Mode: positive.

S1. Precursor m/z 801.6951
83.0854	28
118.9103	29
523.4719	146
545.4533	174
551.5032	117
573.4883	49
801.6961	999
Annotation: Likely formula C49H94O6 ([M+Na]+, ion C49H94NaO6+). Class: Glycerolipids.
Assigned peaks: 801.6961: precursor; 573.4883: C35H66NaO4+; 545.4533: C33H62NaO4+; 83.0854: C6H11+

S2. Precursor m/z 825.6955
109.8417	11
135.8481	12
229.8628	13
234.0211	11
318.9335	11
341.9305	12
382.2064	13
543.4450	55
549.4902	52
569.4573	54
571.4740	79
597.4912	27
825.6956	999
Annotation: Tentative composition C51H94NaO6+.
Assigned peaks: 825.6956: precursor; 571.4740: C37H63O4+; 569.4573: C35H62NaO4+; 549.4902: C35H65O4+

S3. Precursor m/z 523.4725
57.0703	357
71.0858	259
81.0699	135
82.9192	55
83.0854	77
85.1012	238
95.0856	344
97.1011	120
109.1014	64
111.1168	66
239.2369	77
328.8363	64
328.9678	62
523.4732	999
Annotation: Ion formula C33H63O4+; adduct and structure open. Class: Glycerolipids.
Assigned peaks: 523.4732: precursor; 239.2369: C16H31O+; 111.1168: C8H15+; 109.1014: C8H13+; 97.1011: C7H13+; 95.0856: C7H11+; 85.1012: C6H13+; 83.0854: C6H11+; 81.0699: C6H9+; 71.0858: C5H11+; 57.0703: C4H9+

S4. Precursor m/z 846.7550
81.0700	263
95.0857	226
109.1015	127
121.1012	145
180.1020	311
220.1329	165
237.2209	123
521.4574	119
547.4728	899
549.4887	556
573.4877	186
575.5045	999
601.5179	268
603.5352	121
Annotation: Ion formula C53H100NO6+; adduct and structure open. Class: Glycerolipids.
Assigned peaks: 603.5352: C39H71O4+; 601.5179: C39H69O4+; 575.5045: C37H67O4+; 573.4877: C37H65O4+; 549.4887: C35H65O4+; 547.4728: C35H63O4+; 521.4574: C33H61O4+; 237.2209: C16H29O+; 220.1329: C13H18NO2+; 180.1020: C10H14NO2+; 121.1012: C9H13+; 109.1015: C8H13+; 95.0857: C7H11+; 81.0700: C6H9+

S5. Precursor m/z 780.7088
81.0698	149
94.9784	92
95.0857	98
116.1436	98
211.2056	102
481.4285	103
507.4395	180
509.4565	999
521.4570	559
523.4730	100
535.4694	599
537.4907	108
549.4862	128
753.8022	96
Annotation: Level 3: TG 45:1 | C48H90O6 | [M+NH4]+.
Assigned peaks: 549.4862: C35H65O4+; 537.4907: C34H65O4+; 523.4730: C33H63O4+; 521.4570: C33H61O4+; 509.4565: C32H61O4+; 507.4395: C32H59O4+; 211.2056: C14H27O+; 116.1436: C7H18N+; 95.0857: C7H11+; 81.0698: C6H9+

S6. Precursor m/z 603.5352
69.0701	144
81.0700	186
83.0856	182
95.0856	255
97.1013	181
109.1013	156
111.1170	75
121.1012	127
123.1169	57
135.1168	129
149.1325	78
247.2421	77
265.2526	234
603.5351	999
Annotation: Ion formula C39H71O4+; adduct and structure open. Class: Glycerolipids.
Assigned peaks: 603.5351: precursor; 265.2526: C18H33O+; 247.2421: C18H31+; 149.1325: C11H17+; 135.1168: C10H15+; 123.1169: C9H15+; 121.1012: C9H13+; 111.1170: C8H15+; 109.1013: C8H13+; 97.1013: C7H13+; 95.0856: C7H11+; 83.0856: C6H11+; 81.0700: C6H9+; 69.0701: C5H9+

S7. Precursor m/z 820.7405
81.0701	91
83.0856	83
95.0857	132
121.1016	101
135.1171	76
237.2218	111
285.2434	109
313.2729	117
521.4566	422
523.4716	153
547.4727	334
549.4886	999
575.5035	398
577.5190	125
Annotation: Level 3: TG 48:2 | C51H94O6 | [M+NH4]+.
Assigned peaks: 577.5190: C37H69O4+; 575.5035: C37H67O4+; 549.4886: C35H65O4+; 547.4727: C35H63O4+; 523.4716: C33H63O4+; 521.4566: C33H61O4+; 313.2729: C19H37O3+; 285.2434: C17H33O3+; 237.2218: C16H29O+; 135.1171: C10H15+; 121.1016: C9H13+; 95.0857: C7H11+; 83.0856: C6H11+; 81.0701: C6H9+

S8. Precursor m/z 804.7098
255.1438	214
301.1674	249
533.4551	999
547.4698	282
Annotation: Ion formula C50H94NO6+; adduct and structure open. Class: Glycerolipids.
Assigned peaks: 533.4551: C34H61O4+; 301.1674: C18H23NO3+•

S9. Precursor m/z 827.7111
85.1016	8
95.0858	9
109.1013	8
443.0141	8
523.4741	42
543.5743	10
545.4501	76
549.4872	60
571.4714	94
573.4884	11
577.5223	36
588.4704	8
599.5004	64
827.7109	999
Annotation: Likely formula C51H96O6 ([M+Na]+, ion C51H96NaO6+).
Assigned peaks: 827.7109: precursor; 599.5004: C37H68NaO4+; 577.5223: C37H69O4+; 571.4714: C35H64NaO4+; 523.4741: C33H63O4+; 109.1013: C8H13+; 95.0858: C7H11+; 85.1016: C6H13+

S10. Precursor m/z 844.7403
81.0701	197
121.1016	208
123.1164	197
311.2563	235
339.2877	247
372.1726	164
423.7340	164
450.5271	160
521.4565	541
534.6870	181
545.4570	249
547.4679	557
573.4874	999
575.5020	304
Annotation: Lipid: TG 50:4 (C53H94O6, [M+NH4]+).
Assigned peaks: 575.5020: C37H67O4+; 573.4874: C37H65O4+; 545.4570: C35H61O4+; 521.4565: C33H61O4+; 123.1164: C9H15+; 121.1016: C9H13+; 81.0701: C6H9+

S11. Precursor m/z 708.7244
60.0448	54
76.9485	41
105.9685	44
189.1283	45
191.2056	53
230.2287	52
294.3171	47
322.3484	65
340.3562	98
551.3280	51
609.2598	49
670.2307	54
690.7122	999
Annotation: Likely formula C46H93NO3 ([M+H]+, ion C46H94NO3+). Class: Sphingolipids.
Assigned peaks: 690.7122: C46H92NO2+ loss of H2O; 340.3562: C22H46NO+; 322.3484: C22H44N+; 294.3171: C20H40N+; 60.0448: C2H6NO+

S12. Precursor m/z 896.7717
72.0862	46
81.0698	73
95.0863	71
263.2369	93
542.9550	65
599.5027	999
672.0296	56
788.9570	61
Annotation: Lipid: TG 54:6 (C57H98O6, [M+NH4]+).
Assigned peaks: 599.5027: C39H67O4+; 263.2369: C18H31O+; 95.0863: C7H11+; 81.0698: C6H9+

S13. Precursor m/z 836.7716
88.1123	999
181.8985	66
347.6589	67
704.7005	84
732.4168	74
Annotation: Ion formula C52H102NO6+; adduct and structure open.

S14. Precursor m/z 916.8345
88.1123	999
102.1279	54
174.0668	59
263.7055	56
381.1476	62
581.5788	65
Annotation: Ion formula C58H110NO6+; adduct and structure open.

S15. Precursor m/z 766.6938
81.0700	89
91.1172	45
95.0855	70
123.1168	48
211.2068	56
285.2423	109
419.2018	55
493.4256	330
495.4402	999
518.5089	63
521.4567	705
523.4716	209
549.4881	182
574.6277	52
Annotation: [M+NH4]+ of TG 44:1, C47H88O6 (rule-based lipid annotation).
Assigned peaks: 574.6277: C40H80N+ loss of C7H12O6; 549.4881: C35H65O4+; 523.4716: C33H63O4+; 521.4567: C33H61O4+; 495.4402: C31H59O4+; 493.4256: C31H57O4+; 285.2423: C17H33O3+; 211.2068: C14H27O+; 123.1168: C9H15+; 95.0855: C7H11+; 81.0700: C6H9+

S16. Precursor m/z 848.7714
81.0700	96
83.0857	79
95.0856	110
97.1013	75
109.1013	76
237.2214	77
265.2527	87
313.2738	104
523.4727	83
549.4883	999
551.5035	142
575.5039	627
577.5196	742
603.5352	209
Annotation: [M+NH4]+ of TG 50:2, C53H98O6 (rule-based lipid annotation). Sum composition; the individual chains are not resolved.
Assigned peaks: 603.5352: C39H71O4+; 577.5196: C37H69O4+; 575.5039: C37H67O4+; 551.5035: C35H67O4+; 549.4883: C35H65O4+; 523.4727: C33H63O4+; 313.2738: C19H37O3+; 265.2527: C18H33O+; 237.2214: C16H29O+; 109.1013: C8H13+; 97.1013: C7H13+; 95.0856: C7H11+; 83.0857: C6H11+; 81.0700: C6H9+

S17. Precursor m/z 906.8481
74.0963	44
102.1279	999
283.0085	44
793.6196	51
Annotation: Ion formula C57H112NO6+; adduct and structure open.

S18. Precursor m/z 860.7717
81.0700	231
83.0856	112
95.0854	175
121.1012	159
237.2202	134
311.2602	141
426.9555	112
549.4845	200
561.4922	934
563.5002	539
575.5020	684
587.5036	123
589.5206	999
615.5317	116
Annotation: [M+NH4]+ of TG 51:3, C54H98O6 (rule-based lipid annotation).
Assigned peaks: 589.5206: C38H69O4+; 587.5036: C38H67O4+; 575.5020: C37H67O4+; 311.2602: C22H33N+•; 121.1012: C9H13+; 95.0854: C7H11+; 83.0856: C6H11+; 81.0700: C6H9+

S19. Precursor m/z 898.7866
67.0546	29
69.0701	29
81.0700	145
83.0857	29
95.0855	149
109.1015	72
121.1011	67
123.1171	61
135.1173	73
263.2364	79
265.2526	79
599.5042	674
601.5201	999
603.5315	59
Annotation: triacylglycerol; TG 54:5; C57H100O6; [M+NH4]+. Sum composition; the individual chains are not resolved.
Assigned peaks: 601.5201: C39H69O4+; 599.5042: C39H67O4+; 265.2526: C18H33O+; 263.2364: C18H31O+; 135.1173: C10H15+; 123.1171: C9H15+; 121.1011: C9H13+; 109.1015: C8H13+; 95.0855: C7H11+; 81.0700: C6H9+

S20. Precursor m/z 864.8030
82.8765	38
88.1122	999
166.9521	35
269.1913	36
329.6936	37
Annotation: Ion formula C54H106NO6+; adduct and structure open.

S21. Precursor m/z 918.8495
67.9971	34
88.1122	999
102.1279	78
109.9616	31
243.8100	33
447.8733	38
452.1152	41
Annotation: Ion formula C58H112NO6+; adduct and structure open. Class: Glycerolipids.

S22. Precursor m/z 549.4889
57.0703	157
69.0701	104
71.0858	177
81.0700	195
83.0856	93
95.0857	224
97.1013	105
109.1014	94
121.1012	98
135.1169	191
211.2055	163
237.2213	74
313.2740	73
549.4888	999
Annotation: Ion formula C35H65O4+; adduct and structure open. Class: Glycerolipids.
Assigned peaks: 549.4888: precursor; 313.2740: C19H37O3+; 237.2213: C16H29O+; 211.2055: C14H27O+; 135.1169: C10H15+; 121.1012: C9H13+; 109.1014: C8H13+; 97.1013: C7H13+; 95.0857: C7H11+; 83.0856: C6H11+; 81.0700: C6H9+; 71.0858: C5H11+; 69.0701: C5H9+; 57.0703: C4H9+

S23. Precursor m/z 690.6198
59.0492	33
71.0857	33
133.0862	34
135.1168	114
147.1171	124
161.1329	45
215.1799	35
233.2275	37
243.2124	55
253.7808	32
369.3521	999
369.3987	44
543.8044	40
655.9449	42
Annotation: Lipid: CE 20:4 (C47H76O2, [M+NH4]+).
Assigned peaks: 369.3521: C27H45+; 161.1329: C12H17+; 147.1171: C11H15+; 135.1168: C10H15+

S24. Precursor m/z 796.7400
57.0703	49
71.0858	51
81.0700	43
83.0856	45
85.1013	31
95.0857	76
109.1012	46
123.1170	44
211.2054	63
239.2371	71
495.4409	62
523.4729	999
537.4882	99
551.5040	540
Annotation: Level 3: TG 46:0 | C49H94O6 | [M+NH4]+.
Assigned peaks: 551.5040: C35H67O4+; 537.4882: C34H65O4+; 523.4729: C33H63O4+; 495.4409: C31H59O4+; 239.2371: C16H31O+; 211.2054: C14H27O+; 123.1170: C9H15+; 109.1012: C8H13+; 95.0857: C7H11+; 83.0856: C6H11+; 81.0700: C6H9+; 71.0858: C5H11+; 57.0703: C4H9+

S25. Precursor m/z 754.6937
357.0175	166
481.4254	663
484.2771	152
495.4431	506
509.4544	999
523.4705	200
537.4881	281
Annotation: Level 3: TG 43:0 | C46H88O6 | [M+NH4]+. Sum composition; the individual chains are not resolved.
Assigned peaks: 537.4881: C34H65O4+; 523.4705: C33H63O4+; 495.4431: C31H59O4+; 481.4254: C30H57O4+

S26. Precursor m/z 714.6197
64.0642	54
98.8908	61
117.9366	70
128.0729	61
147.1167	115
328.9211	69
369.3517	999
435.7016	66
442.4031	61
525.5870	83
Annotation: [M+NH4]+ of CE 22:6, C49H76O2 (rule-based lipid annotation). The chain is known only by its carbons and double bonds.
Assigned peaks: 442.4031: C30H52NO+; 369.3517: C27H45+; 147.1167: C11H15+

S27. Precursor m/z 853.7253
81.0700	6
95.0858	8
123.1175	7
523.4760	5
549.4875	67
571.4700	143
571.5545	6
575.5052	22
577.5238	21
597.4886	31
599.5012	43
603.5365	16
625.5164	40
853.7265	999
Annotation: Likely formula C53H98O6 ([M+Na]+, ion C53H98NaO6+). Class: Glycerolipids.
Assigned peaks: 853.7265: precursor; 625.5164: C39H70NaO4+; 603.5365: C39H71O4+; 597.4886: C37H66NaO4+; 575.5052: C37H67O4+; 123.1175: C9H15+; 95.0858: C7H11+

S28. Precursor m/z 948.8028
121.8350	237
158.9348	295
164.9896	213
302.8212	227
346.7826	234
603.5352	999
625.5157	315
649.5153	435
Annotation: [M+NH4]+ of TG 58:8, C61H102O6 (rule-based lipid annotation).
Assigned peaks: 603.5352: C39H71O4+

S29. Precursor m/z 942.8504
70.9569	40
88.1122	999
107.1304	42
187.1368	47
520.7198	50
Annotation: Ion formula C60H112NO6+; adduct and structure open. Class: Glycerolipids.

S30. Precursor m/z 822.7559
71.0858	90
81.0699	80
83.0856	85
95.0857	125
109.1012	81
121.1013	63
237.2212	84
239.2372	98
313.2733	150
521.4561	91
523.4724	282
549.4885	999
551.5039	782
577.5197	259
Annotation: Lipid: TG 48:1 (C51H96O6, [M+NH4]+).
Assigned peaks: 577.5197: C37H69O4+; 551.5039: C35H67O4+; 549.4885: C35H65O4+; 523.4724: C33H63O4+; 521.4561: C33H61O4+; 313.2733: C19H37O3+; 239.2372: C16H31O+; 237.2212: C16H29O+; 121.1013: C9H13+; 109.1012: C8H13+; 95.0857: C7H11+; 83.0856: C6H11+; 81.0699: C6H9+; 71.0858: C5H11+

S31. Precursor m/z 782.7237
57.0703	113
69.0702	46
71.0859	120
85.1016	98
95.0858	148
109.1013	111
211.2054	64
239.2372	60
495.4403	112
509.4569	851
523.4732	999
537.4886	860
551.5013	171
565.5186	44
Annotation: Lipid: TG 45:0 (C48H92O6, [M+NH4]+).
Assigned peaks: 565.5186: C36H69O4+; 551.5013: C35H67O4+; 537.4886: C34H65O4+; 523.4732: C33H63O4+; 509.4569: C32H61O4+; 495.4403: C31H59O4+; 239.2372: C16H31O+; 211.2054: C14H27O+; 109.1013: C8H13+; 95.0858: C7H11+; 85.1016: C6H13+; 71.0859: C5H11+; 69.0702: C5H9+; 57.0703: C4H9+

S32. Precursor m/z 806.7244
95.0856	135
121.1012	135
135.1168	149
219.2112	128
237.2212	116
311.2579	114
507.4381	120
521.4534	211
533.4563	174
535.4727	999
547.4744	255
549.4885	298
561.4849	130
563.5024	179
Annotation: Lipid: TG 47:2 (C50H92O6, [M+NH4]+).
Assigned peaks: 563.5024: C36H67O4+; 549.4885: C35H65O4+; 547.4744: C35H63O4+; 535.4727: C34H63O4+; 533.4563: C34H61O4+; 311.2579: C19H35O3+; 237.2212: C16H29O+; 219.2112: C16H27+; 135.1168: C10H15+; 121.1012: C9H13+; 95.0856: C7H11+

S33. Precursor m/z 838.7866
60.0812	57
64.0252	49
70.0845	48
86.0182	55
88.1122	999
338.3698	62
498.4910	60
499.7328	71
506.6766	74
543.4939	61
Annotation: Ion formula C52H104NO6+; adduct and structure open.
Assigned peaks: 498.4910: C31H64NO3+

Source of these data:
Sample origin: Homo sapiens
Instrument: Thermo Q Exactive Orbitrap
Preparation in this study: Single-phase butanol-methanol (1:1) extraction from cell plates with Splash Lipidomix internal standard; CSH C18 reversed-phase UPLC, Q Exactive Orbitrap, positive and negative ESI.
Strain: LNCaP AI
Extract: butanol-methanol (1:1)
Material: LNCaP AI cells
Method: positive polarity, reversed-phase C18
Sample: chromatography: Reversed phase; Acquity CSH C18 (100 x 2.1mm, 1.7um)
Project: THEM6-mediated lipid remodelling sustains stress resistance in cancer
